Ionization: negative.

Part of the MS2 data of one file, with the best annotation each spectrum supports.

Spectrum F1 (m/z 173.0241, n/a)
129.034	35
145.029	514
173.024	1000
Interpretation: Peaks explained: 145.029 C9H5O2-, 129.034 C9H5O-. Likely formula C10H6O3 ([M-H]-, ion C10H5O3-).
Ranked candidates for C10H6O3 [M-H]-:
  5-Hydroxy-1,4-naphthoquinone, O=C1C=CC(=O)c2c(O)cccc21, p=30%
  1-hydroxy-3-oxoindene-2-carbaldehyde, O=CC1=C(O)c2ccccc2C1=O, p=6%
  Lawsone, O=C1C=C(O)c2ccccc2C1=O, p=5%
  something else, p=59%

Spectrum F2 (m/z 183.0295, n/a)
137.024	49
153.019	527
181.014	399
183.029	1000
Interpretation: Assigned ions: 153.019 C7H5O4-, 137.024 C7H5O3-. Composition C8H7O5-; not identified further.

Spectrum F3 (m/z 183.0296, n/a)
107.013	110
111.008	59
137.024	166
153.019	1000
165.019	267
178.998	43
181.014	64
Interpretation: Composition C8H7O5-; not identified further.

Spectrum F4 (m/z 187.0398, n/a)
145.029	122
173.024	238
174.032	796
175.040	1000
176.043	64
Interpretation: Composition C11H7O3-; not identified further.

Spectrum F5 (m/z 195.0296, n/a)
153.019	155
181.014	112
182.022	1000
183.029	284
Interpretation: Fragments: 181.014 C8H5O5-, 153.019 C7H5O4-. Composition C9H7O5-; not identified further.
